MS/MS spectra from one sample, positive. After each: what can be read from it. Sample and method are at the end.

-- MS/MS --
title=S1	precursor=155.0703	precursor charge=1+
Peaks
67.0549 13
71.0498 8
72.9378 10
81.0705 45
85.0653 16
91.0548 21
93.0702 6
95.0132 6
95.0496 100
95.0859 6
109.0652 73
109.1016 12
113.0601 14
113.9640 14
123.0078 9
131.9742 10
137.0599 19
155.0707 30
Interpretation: The ion is C8H11O3+. Observed at 3.1 min.
Peak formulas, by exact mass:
67.0549 C5H7+ (C3H4O3 lost)
71.0498 C4H7O+ (C4H4O2 lost)
81.0705 C6H9+ (C2H2O3 lost)
85.0653 C5H9O+ (C3H2O2 lost)
91.0548 C7H7+ (CH2O2 + H2O lost)
93.0702 C7H9+ (CH2O3 lost)
95.0132 C5H3O2+ (C3H8O lost)
95.0496 C6H7O+ (C2H4O2 lost)
109.0652 C7H9O+ (CH2O2 lost)
113.0601 C6H9O2+ (C2H2O lost)
137.0599 C8H9O2+ (H2O lost)
155.0707 precursor

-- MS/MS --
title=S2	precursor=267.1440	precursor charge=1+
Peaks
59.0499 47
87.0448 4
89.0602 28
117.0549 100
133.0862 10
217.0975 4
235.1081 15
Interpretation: Likely formula C11H22O7 ([M+H]+, ion C11H23O7+). Likely class: Carboxylic acids and derivatives. Observed at 2.6 min.
Peak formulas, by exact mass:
59.0499 C3H7O+
87.0448 C4H7O2+ (C7H16O5 lost)
89.0602 C4H9O2+ (C7H14O5 lost)
117.0549 C5H9O3+ (C6H14O4 lost)
133.0862 C6H13O3+ (C5H10O4 lost)

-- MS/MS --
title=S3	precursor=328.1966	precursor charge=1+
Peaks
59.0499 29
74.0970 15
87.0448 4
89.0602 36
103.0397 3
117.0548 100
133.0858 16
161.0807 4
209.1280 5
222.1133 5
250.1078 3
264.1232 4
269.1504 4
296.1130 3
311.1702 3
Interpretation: Likely formula C13H26O8 ([M+NH4]+, ion C13H30NO8+). Likely class: Carboxylic acids and derivatives. Observed at 2.9 min.
Ranked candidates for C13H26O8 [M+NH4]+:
COC(=O)COCCOCCOCCOCCOCCO: 23%
none of these: 77%
Peak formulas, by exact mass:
59.0499 C3H7O+
87.0448 C4H7O2+
89.0602 C4H9O2+
117.0548 C5H9O3+
133.0858 C6H13O3+ (C7H17NO5 lost)

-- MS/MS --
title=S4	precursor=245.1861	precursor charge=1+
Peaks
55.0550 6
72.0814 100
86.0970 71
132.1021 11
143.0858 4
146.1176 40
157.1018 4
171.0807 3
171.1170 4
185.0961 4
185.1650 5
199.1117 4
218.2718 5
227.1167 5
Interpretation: Likely formula C12H24N2O3 ([M+H]+, ion C12H25N2O3+). Likely class: Carboxylic acids and derivatives. Observed at 2.7 min.
Peak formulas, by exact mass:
55.0550 C4H7+ (C8H18N2O3 lost)
72.0814 C4H10N+ (C8H15NO3 lost)
86.0970 C5H12N+ (C7H13NO3 lost)
132.1021 C6H14NO2+ (C6H11NO lost)
146.1176 C7H16NO2+ (C5H9NO lost)
185.1650 C10H21N2O+ (C2H4O2 lost)

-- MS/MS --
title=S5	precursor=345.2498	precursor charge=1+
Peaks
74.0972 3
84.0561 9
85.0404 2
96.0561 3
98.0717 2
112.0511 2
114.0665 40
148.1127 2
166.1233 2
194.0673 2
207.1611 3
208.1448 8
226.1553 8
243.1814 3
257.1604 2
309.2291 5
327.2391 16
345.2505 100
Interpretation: Likely formula C16H32N4O4 ([M+H]+, ion C16H33N4O4+). Observed at 3.0 min.
Peak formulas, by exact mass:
74.0972 C4H12N+
84.0561 C3H6N3+
85.0404 C3H5N2O+
96.0561 C4H6N3+
98.0717 C4H8N3+
112.0511 C4H6N3O+
114.0665 C4H8N3O+
148.1127 C10H14N+ (C6H19N3O4 lost)
166.1233 C10H16NO+ (C6H17N3O3 lost)
226.1553 C11H20N3O2+ (C5H13NO2 lost)
243.1814 C11H23N4O2+ (C5H10O2 lost)
257.1604 C11H21N4O3+ (C5H12O lost)
309.2291 C16H29N4O2+ (2 H2O lost)
327.2391 C16H31N4O3+ (H2O lost)
345.2505 precursor

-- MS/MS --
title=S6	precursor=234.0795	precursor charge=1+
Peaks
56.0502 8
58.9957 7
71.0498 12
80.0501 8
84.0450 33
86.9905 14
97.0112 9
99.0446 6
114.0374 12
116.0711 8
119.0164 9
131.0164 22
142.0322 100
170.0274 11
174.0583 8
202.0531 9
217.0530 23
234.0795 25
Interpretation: Likely formula C9H15NO4S ([M+H]+, ion C9H16NO4S+). Likely class: Carboxylic acids and derivatives. Observed at 3.1 min.
Peak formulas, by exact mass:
56.0502 C3H6N+ (C6H10O4S lost)
58.9957 C2H3S+ (C7H13NO4 lost)
71.0498 C4H7O+ (C5H9NO3S lost)
80.0501 C5H6N+ (C4H10O4S lost)
84.0450 C4H6NO+ (C5H10O3S lost)
86.9905 C3H3OS+ (C6H13NO3 lost)
97.0112 C5H5S+ (C4H11NO4 lost)
99.0446 C5H7O2+ (C4H9NO2S lost)
114.0374 C5H8NS+ (C4H8O4 lost)
116.0711 C5H10NO2+ (C4H6O2S lost)
119.0164 C4H7O2S+ (C5H9NO2 lost)
131.0164 C5H7O2S+ (C4H9NO2 lost)
142.0322 C6H8NOS+ (C3H8O3 lost)
170.0274 C7H8NO2S+ (C2H8O2 lost)
174.0583 C7H12NO2S+ (C2H4O2 lost)
202.0531 C8H12NO3S+ (CH4O lost)
217.0530 C9H13O4S+ (NH3 lost)
234.0795 precursor

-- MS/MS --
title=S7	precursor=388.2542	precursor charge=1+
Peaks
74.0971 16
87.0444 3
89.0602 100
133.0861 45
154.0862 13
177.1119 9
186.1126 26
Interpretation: The ion is C16H38NO9+. Likely class: Organooxygen compounds. Observed at 2.9 min.
Peak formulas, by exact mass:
89.0602 C4H9O2+
133.0861 C6H13O3+
154.0862 C8H12NO2+
177.1119 C8H17O4+
186.1126 C9H16NO3+

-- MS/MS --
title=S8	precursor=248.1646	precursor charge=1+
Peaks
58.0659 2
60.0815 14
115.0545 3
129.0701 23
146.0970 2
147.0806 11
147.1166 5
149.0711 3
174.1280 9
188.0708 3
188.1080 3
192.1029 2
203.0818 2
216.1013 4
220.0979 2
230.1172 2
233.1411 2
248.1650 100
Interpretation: The ion is C15H22NO2+. Observed at 2.7 min.
Peak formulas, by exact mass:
58.0659 C3H8N+ (C12H14O2 lost)
60.0815 C3H10N+ (C12H12O2 lost)
115.0545 C9H7+ (C6H15NO2 lost)
129.0701 C10H9+ (C5H13NO2 lost)
146.0970 C10H12N+ (C5H10O2 lost)
147.0806 C10H11O+ (C5H11NO lost)
147.1166 C11H15+ (C4H7NO2 lost)
174.1280 C12H16N+ (C3H6O2 lost)
188.1080 C12H14NO+ (C3H8O lost)
192.1029 C11H14NO2+ (C4H8 lost)
248.1650 precursor

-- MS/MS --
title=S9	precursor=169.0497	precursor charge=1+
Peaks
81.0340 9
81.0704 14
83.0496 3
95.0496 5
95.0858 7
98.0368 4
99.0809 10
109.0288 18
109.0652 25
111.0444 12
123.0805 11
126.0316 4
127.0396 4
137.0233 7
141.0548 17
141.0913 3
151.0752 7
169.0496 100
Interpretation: The ion is C8H9O4+. Observed at 2.6 min.
Peak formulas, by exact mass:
81.0340 C5H5O+ (C3H4O3 lost)
81.0704 C6H9+ (C2O4 lost)
83.0496 C5H7O+ (C3H2O3 lost)
95.0496 C6H7O+ (C2H2O3 lost)
109.0288 C6H5O2+ (C2H4O2 lost)
111.0444 C6H7O2+ (C2H2O2 lost)
126.0316 C6H6O3+•
127.0396 C6H7O3+ (C2H2O lost)
137.0233 C7H5O3+ (CH4O lost)
141.0548 C7H9O3+ (CO lost)
169.0496 precursor

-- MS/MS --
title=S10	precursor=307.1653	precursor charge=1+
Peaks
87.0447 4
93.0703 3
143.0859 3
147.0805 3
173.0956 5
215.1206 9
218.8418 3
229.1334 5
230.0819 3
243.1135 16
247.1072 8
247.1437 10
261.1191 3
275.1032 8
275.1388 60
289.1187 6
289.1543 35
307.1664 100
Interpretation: The ion is C16H23N2O4+. Observed at 2.9 min.
Peak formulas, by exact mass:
87.0447 C4H7O2+
93.0703 C7H9+
143.0859 C11H11+ (C5H12N2O4 lost)
147.0805 C10H11O+ (C6H12N2O3 lost)
173.0956 C12H13O+ (C4H10N2O3 lost)
229.1334 C14H17N2O+ (C2H6O3 lost)
230.0819 C13H12NO3+ (C3H11NO lost)
243.1135 C14H15N2O2+ (C2H8O2 lost)
247.1072 C13H15N2O3+ (C3H8O lost)
247.1437 C14H19N2O2+ (C2H4O2 lost)
275.1388 C15H19N2O3+ (CH4O lost)
289.1543 C16H21N2O3+ (H2O lost)
307.1664 precursor

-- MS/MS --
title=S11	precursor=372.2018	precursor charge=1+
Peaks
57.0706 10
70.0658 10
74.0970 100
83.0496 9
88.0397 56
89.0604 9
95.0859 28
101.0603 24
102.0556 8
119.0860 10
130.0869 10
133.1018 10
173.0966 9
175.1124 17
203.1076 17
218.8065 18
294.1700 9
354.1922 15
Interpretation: Tentative composition C18H30NO7+. Observed at 3.0 min.
Peak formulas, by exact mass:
57.0706 C4H9+
70.0658 C4H8N+
74.0970 C4H12N+
83.0496 C5H7O+
88.0397 C3H6NO2+
89.0604 C4H9O2+
95.0859 C7H11+
101.0603 C5H9O2+
102.0556 C4H8NO2+
119.0860 C9H11+
130.0869 C6H12NO2+
133.1018 C10H13+
173.0966 C12H13O+ (C6H17NO6 lost)
175.1124 C12H15O+ (C6H15NO6 lost)
203.1076 C13H15O2+ (C5H15NO5 lost)
294.1700 C16H24NO4+ (C2H6O3 lost)
354.1922 C18H28NO6+ (H2O lost)

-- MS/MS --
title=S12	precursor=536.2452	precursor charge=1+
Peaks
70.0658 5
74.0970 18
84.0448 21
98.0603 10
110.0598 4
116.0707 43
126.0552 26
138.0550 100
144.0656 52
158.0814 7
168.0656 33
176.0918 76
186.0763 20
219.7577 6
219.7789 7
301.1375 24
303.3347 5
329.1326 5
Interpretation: Likely formula C22H37N3O12 ([M+H]+, ion C22H38N3O12+). Observed at 3.1 min.
Ranked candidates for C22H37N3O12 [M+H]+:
COC(=O)CCC(NC(=O)C(C)NC(=O)C(C)OC1C(O)C(CO)OC(OC)C1NC(C)=O)C(=O)OC (in silico): 15%
none of these: 85%
Peak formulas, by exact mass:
70.0658 C4H8N+
74.0970 C4H12N+
84.0448 C4H6NO+
98.0603 C5H8NO+
110.0598 C6H8NO+
116.0707 C5H10NO2+
126.0552 C6H8NO2+
138.0550 C7H8NO2+
144.0656 C6H10NO3+
158.0814 C7H12NO3+
168.0656 C8H10NO3+
176.0918 C7H14NO4+
186.0763 C8H12NO4+

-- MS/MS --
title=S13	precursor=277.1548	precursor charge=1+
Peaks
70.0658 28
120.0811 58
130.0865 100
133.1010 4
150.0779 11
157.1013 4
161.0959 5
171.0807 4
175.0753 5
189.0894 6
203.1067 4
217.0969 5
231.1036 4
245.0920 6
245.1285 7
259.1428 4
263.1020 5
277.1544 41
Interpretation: The ion is C15H21N2O3+. Likely class: Carboxylic acids and derivatives. Observed at 3.0 min.
Peak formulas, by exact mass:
70.0658 C4H8N+
120.0811 C8H10N+ (C7H11NO3 lost)
130.0865 C6H12NO2+ (C9H9NO lost)
157.1013 C12H13+ (C3H8N2O3 lost)
161.0959 C11H13O+ (C4H8N2O2 lost)
171.0807 C12H11O+ (C3H10N2O2 lost)
175.0753 C11H11O2+ (C4H10N2O lost)
203.1067 C13H15O2+ (C2H6N2O lost)
217.0969 C12H13N2O2+ (C3H8O lost)
245.1285 C14H17N2O2+ (CH4O lost)
277.1544 precursor

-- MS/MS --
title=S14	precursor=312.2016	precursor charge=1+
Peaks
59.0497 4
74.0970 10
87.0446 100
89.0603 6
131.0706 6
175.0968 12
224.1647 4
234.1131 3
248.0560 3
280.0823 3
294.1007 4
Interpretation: Likely formula C13H26O7 ([M+NH4]+, ion C13H30NO7+). Observed at 3.2 min.
Peak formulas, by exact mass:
87.0446 C4H7O2+
89.0603 C4H9O2+
131.0706 C6H11O3+ (C7H19NO4 lost)

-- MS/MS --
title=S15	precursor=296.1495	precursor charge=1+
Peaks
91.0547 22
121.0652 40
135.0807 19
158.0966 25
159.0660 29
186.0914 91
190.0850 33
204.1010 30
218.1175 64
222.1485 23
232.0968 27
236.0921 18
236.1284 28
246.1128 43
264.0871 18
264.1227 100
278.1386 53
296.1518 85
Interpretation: Likely formula C15H21NO5 ([M+H]+, ion C15H22NO5+). Observed at 2.8 min.
Peak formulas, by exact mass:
91.0547 C7H7+
121.0652 C8H9O+ (C7H13NO4 lost)
135.0807 C9H11O+ (C6H11NO4 lost)
158.0966 C11H12N+ (C4H10O5 lost)
159.0660 C7H11O4+ (C8H11NO lost)
186.0914 C12H12NO+ (C3H10O4 lost)
218.1175 C13H16NO2+ (C2H6O3 lost)
222.1485 C13H20NO2+ (C2H2O3 lost)
232.0968 C13H14NO3+ (C2H8O2 lost)
236.0921 C12H14NO4+ (C3H8O lost)
236.1284 C13H18NO3+ (C2H4O2 lost)
246.1128 C14H16NO3+ (CH6O2 lost)
264.1227 C14H18NO4+ (CH4O lost)
278.1386 C15H20NO4+ (H2O lost)
296.1518 precursor

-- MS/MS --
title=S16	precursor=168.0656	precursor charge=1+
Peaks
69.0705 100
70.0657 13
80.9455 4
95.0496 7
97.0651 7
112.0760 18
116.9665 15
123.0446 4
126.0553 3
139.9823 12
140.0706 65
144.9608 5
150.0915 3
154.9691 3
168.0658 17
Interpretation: The ion is C8H10NO3+. Observed at 3.0 min.
Peak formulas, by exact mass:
69.0705 C5H9+ (C3HNO3 lost)
70.0657 C4H8N+ (C4H2O3 lost)
95.0496 C6H7O+ (C2H3NO2 lost)
97.0651 C6H9O+ (C2HNO2 lost)
112.0760 C6H10NO+ (C2O2 lost)
140.0706 C7H10NO2+ (CO lost)
168.0658 precursor

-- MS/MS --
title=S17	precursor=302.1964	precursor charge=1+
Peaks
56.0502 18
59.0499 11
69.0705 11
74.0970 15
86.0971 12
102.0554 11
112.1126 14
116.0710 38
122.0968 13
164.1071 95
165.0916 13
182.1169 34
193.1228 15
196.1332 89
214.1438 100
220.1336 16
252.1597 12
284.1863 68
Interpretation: Likely formula C15H27NO5 ([M+H]+, ion C15H28NO5+). Observed at 2.8 min.
Peak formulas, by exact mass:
56.0502 C3H6N+
59.0499 C3H7O+
69.0705 C5H9+
74.0970 C4H12N+
86.0971 C5H12N+
102.0554 C4H8NO2+
112.1126 C7H14N+ (C8H14O5 lost)
116.0710 C5H10NO2+ (C10H18O3 lost)
122.0968 C8H12N+ (C7H16O5 lost)
164.1071 C10H14NO+ (C5H14O4 lost)
165.0916 C10H13O2+ (C5H15NO3 lost)
182.1169 C10H16NO2+ (C5H12O3 lost)
193.1228 C12H17O2+ (C3H11NO3 lost)
196.1332 C11H18NO2+ (C4H10O3 lost)
214.1438 C11H20NO3+ (C4H8O2 lost)
220.1336 C13H18NO2+ (C2H10O3 lost)
252.1597 C14H22NO3+ (CH6O2 lost)
284.1863 C15H26NO4+ (H2O lost)

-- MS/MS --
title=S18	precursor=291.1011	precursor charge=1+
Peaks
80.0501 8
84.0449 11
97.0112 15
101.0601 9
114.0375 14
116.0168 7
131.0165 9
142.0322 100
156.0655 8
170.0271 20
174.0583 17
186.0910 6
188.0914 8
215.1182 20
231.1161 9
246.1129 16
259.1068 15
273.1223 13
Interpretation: The ion is C11H19N2O5S+. Likely class: Carboxylic acids and derivatives. Observed at 2.8 min.
Peak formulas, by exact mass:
80.0501 C5H6N+
84.0449 C4H6NO+
97.0112 C5H5S+ (C6H14N2O5 lost)
101.0601 C5H9O2+ (C6H10N2O3S lost)
114.0375 C5H8NS+ (C6H11NO5 lost)
116.0168 C4H6NOS+ (C7H13NO4 lost)
131.0165 C5H7O2S+ (C6H12N2O3 lost)
142.0322 C6H8NOS+ (C5H11NO4 lost)
156.0655 C7H10NO3+ (C4H9NO2S lost)
170.0271 C7H8NO2S+ (C4H11NO3 lost)
174.0583 C7H12NO2S+ (C4H7NO3 lost)
188.0914 C8H14NO4+ (C3H5NOS lost)

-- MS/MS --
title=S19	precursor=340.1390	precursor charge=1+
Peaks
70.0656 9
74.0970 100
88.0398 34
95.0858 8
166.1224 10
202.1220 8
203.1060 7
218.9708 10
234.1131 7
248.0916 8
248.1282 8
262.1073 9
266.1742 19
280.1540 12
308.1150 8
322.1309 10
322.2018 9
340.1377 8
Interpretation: Tentative composition C16H22NO7+. Observed at 2.8 min.
Peak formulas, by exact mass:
70.0656 C4H8N+
74.0970 C4H12N+
88.0398 C3H6NO2+
95.0858 C7H11+
166.1224 C10H16NO+ (C6H6O6 lost)
202.1220 C13H16NO+ (C3H6O6 lost)
234.1131 C13H16NO3+ (C3H6O4 lost)
248.0916 C13H14NO4+ (C3H8O3 lost)
248.1282 C14H18NO3+ (C2H4O4 lost)
262.1073 C14H16NO4+ (C2H6O3 lost)
340.1377 precursor

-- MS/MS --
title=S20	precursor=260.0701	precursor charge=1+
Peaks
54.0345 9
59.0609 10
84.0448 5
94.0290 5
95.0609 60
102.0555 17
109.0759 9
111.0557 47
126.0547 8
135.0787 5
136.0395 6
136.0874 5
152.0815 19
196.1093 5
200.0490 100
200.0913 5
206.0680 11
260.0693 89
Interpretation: Likely formula C9H13N3O4S ([M+H]+, ion C9H14N3O4S+). Observed at 2.6 min.
Peak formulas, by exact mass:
54.0345 C3H4N+
59.0609 C2H7N2+
84.0448 C4H6NO+ (C5H8N2O3S lost)
94.0290 C5H4NO+ (C4H10N2O3S lost)
95.0609 C5H7N2+ (C4H7NO4S lost)
102.0555 C4H8NO2+ (C5H6N2O2S lost)
109.0759 C6H9N2+ (C3H5NO4S lost)
111.0557 C5H7N2O+ (C4H7NO3S lost)
126.0547 C6H8NO2+ (C3H6N2O2S lost)
136.0395 C7H6NO2+ (C2H8N2O2S lost)
136.0874 C7H10N3+ (C2H4O4S lost)
152.0815 C7H10N3O+ (C2H4O3S lost)
196.1093 C9H14N3O2+ (O2S lost)
200.0490 C7H10N3O2S+ (C2H4O2 lost)
200.0913 C9H14NO4+ (N2S lost)
260.0693 precursor

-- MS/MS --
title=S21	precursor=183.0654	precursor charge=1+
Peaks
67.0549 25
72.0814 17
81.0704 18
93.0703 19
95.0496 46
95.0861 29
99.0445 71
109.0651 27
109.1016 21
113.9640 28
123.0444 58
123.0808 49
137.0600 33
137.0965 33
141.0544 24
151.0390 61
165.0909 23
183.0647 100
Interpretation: The ion is C9H11O4+. Observed at 2.7 min.
Peak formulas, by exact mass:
67.0549 C5H7+ (C4H4O4 lost)
81.0704 C6H9+ (C3H2O4 lost)
93.0703 C7H9+ (C2H2O4 lost)
95.0496 C6H7O+ (C3H4O3 lost)
95.0861 C7H11+ (C2O4 lost)
99.0445 C5H7O2+ (C4H4O2 lost)
109.0651 C7H9O+ (C2H2O3 lost)
123.0444 C7H7O2+ (C2H4O2 lost)
137.0600 C8H9O2+ (CH2O2 lost)
141.0544 C7H9O3+ (C2H2O lost)
151.0390 C8H7O3+ (CH4O lost)
183.0647 precursor

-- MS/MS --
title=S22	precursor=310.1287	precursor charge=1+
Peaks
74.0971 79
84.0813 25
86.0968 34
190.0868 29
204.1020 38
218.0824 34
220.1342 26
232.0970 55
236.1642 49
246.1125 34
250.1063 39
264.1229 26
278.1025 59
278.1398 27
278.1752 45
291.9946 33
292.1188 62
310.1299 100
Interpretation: Likely formula C15H19NO6 ([M+H]+, ion C15H20NO6+). Observed at 2.9 min.
Ranked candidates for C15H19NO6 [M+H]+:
COc1cc(C=CCNC(CCC(=O)O)C(=O)O)ccc1O: 50%
none of these: 50%
Peak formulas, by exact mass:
74.0971 C4H12N+
84.0813 C5H10N+
86.0968 C5H12N+
190.0868 C11H12NO2+ (C4H8O4 lost)
204.1020 C12H14NO2+ (C3H6O4 lost)
218.0824 C12H12NO3+ (C3H8O3 lost)
220.1342 C13H18NO2+ (C2H2O4 lost)
232.0970 C13H14NO3+ (C2H6O3 lost)
246.1125 C14H16NO3+ (CH2O2 + H2O lost)
264.1229 C14H18NO4+ (CH2O2 lost)
278.1025 C14H16NO5+ (CH4O lost)
292.1188 C15H18NO5+ (H2O lost)
310.1299 precursor

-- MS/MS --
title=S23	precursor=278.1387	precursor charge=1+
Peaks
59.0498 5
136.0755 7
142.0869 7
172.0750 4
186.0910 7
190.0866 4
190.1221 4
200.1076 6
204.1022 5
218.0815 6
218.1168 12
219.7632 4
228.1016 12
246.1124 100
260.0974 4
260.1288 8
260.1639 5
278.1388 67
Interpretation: The ion is C15H20NO4+. Observed at 2.7 min.
Peak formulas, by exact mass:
59.0498 C3H7O+
136.0755 C8H10NO+ (C7H10O3 lost)
142.0869 C7H12NO2+ (C8H8O2 lost)
172.0750 C11H10NO+ (C4H10O3 lost)
186.0910 C12H12NO+ (C3H8O3 lost)
190.1221 C12H16NO+ (C3H4O3 lost)
200.1076 C13H14NO+ (C2H6O3 lost)
204.1022 C12H14NO2+ (C3H6O2 lost)
218.0815 C12H12NO3+ (C3H8O lost)
228.1016 C14H14NO2+ (CH6O2 lost)
246.1124 C14H16NO3+ (CH4O lost)
260.1288 C15H18NO3+ (H2O lost)
278.1388 precursor

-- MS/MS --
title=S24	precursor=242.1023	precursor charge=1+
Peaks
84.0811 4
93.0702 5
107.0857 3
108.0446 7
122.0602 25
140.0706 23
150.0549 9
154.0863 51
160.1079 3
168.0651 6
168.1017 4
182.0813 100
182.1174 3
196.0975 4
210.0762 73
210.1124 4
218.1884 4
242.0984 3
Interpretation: Likely formula C11H15NO5 ([M+H]+, ion C11H16NO5+). Observed at 3.1 min.
Peak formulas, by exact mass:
84.0811 C5H10N+ (C6H6O5 lost)
93.0702 C7H9+ (C4H7NO5 lost)
108.0446 C6H6NO+ (C5H10O4 lost)
122.0602 C7H8NO+ (C4H8O4 lost)
140.0706 C7H10NO2+ (C4H6O3 lost)
150.0549 C8H8NO2+ (C3H8O3 lost)
154.0863 C8H12NO2+ (C3H4O3 lost)
168.0651 C8H10NO3+ (C3H6O2 lost)
182.0813 C9H12NO3+ (C2H4O2 lost)
210.0762 C10H12NO4+ (CH4O lost)

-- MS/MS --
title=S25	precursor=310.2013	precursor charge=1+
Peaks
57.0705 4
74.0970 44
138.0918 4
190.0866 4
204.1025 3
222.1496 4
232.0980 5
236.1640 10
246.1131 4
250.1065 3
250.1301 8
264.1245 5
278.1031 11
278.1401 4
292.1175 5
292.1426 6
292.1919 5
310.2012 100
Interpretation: The ion is C17H28NO4+. Observed at 2.7 min.
Peak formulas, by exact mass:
57.0705 C4H9+
74.0970 C4H12N+
138.0918 C8H12NO+ (C9H16O3 lost)
222.1496 C13H20NO2+ (C4H8O2 lost)
236.1640 C14H22NO2+ (C3H6O2 lost)
292.1919 C17H26NO3+ (H2O lost)
310.2012 precursor

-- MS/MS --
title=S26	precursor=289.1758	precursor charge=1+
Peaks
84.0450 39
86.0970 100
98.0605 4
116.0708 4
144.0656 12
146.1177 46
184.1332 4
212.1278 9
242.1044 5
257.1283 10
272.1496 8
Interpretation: Likely formula C13H24N2O5 ([M+H]+, ion C13H25N2O5+). Observed at 2.9 min.
Ranked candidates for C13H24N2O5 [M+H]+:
COC(=O)C(N)CCC(=O)NC(CC(C)C)C(=O)OC (in silico): 13%
none of these: 87%
Peak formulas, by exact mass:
84.0450 C4H6NO+
86.0970 C5H12N+
116.0708 C5H10NO2+ (C8H15NO3 lost)
144.0656 C6H10NO3+ (C7H15NO2 lost)
146.1177 C7H16NO2+ (C6H9NO3 lost)
184.1332 C10H18NO2+ (C3H7NO3 lost)
212.1278 C11H18NO3+ (C2H7NO2 lost)
272.1496 C13H22NO5+ (NH3 lost)

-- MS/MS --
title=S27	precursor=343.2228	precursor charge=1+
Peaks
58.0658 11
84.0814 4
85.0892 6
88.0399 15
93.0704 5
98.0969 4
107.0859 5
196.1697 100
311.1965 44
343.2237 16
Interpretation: The ion is C17H31N2O5+. Another ion of the same compound would help confirm this. Observed at 2.8 min.
Peak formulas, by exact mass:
58.0658 C3H8N+
84.0814 C5H10N+
88.0399 C3H6NO2+
93.0704 C7H9+
107.0859 C8H11+
196.1697 C12H22NO+ (C5H9NO4 lost)
311.1965 C16H27N2O4+ (CH4O lost)
343.2237 precursor

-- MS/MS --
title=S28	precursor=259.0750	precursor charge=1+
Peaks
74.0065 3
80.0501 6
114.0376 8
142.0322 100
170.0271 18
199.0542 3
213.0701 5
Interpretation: Likely formula C10H14N2O4S ([M+H]+, ion C10H15N2O4S+). Likely class: Carboxylic acids and derivatives. Observed at 2.7 min.
Peak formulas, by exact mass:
80.0501 C5H6N+ (C5H9NO4S lost)
114.0376 C5H8NS+ (C5H7NO4 lost)
142.0322 C6H8NOS+ (C4H7NO3 lost)
170.0271 C7H8NO2S+ (C3H7NO2 lost)
213.0701 C9H13N2O2S+ (CH2O2 lost)

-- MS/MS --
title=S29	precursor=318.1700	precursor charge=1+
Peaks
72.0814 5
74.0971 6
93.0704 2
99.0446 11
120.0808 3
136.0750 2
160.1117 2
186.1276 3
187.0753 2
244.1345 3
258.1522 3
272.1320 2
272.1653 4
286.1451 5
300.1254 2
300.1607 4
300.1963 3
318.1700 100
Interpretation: The ion is C18H24NO4+. Observed at 2.7 min.
Peak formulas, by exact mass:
72.0814 C4H10N+
74.0971 C4H12N+
93.0704 C7H9+
99.0446 C5H7O2+
120.0808 C8H10N+ (C10H14O4 lost)
136.0750 C8H10NO+ (C10H14O3 lost)
160.1117 C11H14N+ (C7H10O4 lost)
186.1276 C13H16N+ (C5H8O4 lost)
187.0753 C12H11O2+ (C6H13NO2 lost)
244.1345 C15H18NO2+ (C3H6O2 lost)
272.1653 C17H22NO2+ (CH2O2 lost)
286.1451 C17H20NO3+ (CH4O lost)
300.1607 C18H22NO3+ (H2O lost)
318.1700 precursor

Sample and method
Source given for the study: environmental samples
Instrument: Q Exactive HF
Preparation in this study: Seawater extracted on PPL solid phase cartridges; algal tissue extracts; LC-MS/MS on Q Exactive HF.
Setting: kelp forest site 1
Extract: PPL solid phase extraction
Water position: Mid_water
Material: seawater dissolved organic matter
Study: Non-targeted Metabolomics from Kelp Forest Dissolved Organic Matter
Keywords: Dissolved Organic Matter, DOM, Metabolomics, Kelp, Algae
